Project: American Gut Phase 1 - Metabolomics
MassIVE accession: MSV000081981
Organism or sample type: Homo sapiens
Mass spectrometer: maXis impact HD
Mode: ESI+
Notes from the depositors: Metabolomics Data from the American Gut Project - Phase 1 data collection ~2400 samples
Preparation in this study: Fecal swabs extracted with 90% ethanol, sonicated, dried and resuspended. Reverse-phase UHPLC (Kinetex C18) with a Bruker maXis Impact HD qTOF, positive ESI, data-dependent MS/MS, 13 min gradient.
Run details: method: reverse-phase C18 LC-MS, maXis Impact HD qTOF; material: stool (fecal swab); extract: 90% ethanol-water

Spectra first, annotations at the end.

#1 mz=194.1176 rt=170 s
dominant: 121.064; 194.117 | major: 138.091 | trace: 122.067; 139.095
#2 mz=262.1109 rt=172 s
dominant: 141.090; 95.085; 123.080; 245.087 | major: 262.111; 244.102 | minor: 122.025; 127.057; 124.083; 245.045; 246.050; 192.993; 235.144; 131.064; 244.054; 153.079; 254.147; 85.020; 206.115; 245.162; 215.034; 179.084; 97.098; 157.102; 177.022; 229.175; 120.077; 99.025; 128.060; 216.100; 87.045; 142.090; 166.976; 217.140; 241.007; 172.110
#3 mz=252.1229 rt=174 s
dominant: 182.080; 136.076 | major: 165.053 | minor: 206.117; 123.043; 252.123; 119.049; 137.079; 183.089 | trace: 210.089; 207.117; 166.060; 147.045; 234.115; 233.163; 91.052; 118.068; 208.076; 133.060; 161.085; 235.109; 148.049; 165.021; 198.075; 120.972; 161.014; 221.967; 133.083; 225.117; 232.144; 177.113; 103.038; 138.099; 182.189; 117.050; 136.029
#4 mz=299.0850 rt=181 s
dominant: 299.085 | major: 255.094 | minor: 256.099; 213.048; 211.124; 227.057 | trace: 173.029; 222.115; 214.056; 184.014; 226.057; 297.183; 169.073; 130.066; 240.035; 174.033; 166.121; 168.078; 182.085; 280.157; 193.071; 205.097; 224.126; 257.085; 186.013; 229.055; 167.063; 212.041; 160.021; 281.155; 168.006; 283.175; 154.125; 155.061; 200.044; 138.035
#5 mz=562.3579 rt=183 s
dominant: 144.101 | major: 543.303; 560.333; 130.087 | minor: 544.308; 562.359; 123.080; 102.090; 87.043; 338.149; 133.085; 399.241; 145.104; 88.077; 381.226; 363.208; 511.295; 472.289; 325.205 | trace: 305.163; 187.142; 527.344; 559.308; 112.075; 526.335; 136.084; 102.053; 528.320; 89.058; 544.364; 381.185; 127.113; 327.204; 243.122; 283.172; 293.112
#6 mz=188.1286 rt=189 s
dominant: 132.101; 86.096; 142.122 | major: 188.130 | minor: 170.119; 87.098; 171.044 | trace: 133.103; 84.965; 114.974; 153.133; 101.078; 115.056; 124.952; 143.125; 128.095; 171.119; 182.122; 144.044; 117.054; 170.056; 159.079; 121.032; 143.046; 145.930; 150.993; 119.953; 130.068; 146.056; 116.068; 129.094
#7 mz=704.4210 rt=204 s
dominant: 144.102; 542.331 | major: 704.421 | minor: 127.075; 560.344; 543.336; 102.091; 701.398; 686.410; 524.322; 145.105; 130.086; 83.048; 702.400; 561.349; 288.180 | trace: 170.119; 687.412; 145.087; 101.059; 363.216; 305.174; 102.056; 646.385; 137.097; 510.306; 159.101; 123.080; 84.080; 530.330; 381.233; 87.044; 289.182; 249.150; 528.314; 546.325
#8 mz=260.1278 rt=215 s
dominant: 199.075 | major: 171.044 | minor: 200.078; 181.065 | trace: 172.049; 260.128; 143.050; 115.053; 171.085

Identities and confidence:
1 (194.1176): C11H16NO2+; most likely C11H15NO2 as [M+H]+. No structure assigned. Class: Phenols. Estimated probability 0.97.
Fragment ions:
194.117 precursor
138.091 C8H12NO+
121.064 C8H9O+
Chance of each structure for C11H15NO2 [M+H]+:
N-[2-(4-hydroxyphenyl)ethyl]propanamide, CCC(=O)NCCc1ccc(O)cc1, p=0.48
none of these, p=0.52
2 (262.1109): Composition C11H20NO4S+; not identified further. Class: Carboxylic acids and derivatives. Estimated probability 0.93.
Fragment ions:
262.111 precursor
177.022 C6H9O4S+
141.090 C8H13O2+
127.057 C7H11S+
123.080 C8H11O+
99.025 C5H7S+
95.085 C7H11+
3 (252.1229): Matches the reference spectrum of Tyr-C4:0. Formula C13H17NO4, ion [M+H]+, structure CCCC(=O)NC(Cc1ccc(O)cc1)C(=O)O.
Fragment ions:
252.123 precursor
206.117 C12H16NO2+
182.080 C9H12NO3+
165.053 C9H9O3+
136.076 C8H10NO+ tyrosine immonium
123.043 C7H7O2+
119.049 C8H7O+
4 (299.0850): Unknown.
5 (562.3579): No confident match or formula.
6 (188.1286): C9H18NO3+; most likely C9H17NO3 as [M+H]+. No structure assigned. Class: Carboxylic acids and derivatives. Estimated probability 0.95.
Fragment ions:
142.122 C8H16NO+
132.101 C6H14NO2+
86.096 C5H12N+
Chance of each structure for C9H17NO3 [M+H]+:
4-methyl-2-(propanoylamino)pentanoic acid, CCC(=O)NC(CC(C)C)C(=O)O, p=0.21
none of these, p=0.79
7 (704.4210): C35H62NO13+; most likely C35H61NO13 as [M+H]+. No structure assigned.
Fragment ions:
704.421 precursor
686.410 C35H60NO12+
542.331 C28H48NO9+
524.322 C28H46NO8+
363.216 C21H31O5+
305.174 C18H25O4+
288.180 C14H26NO5+
145.087 C7H13O3+
144.102 C7H14NO2+
130.086 C6H12NO2+
127.075 C7H11O2+
102.091 C5H12NO+
101.059 C5H9O2+
83.048 C5H7O+
8 (260.1278): Composition C15H18NO3+; not identified further. Class: Naphthalenes.
Fragment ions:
260.128 precursor
199.075 C13H11O2+
181.065 C13H9O+
171.044 C11H7O2+
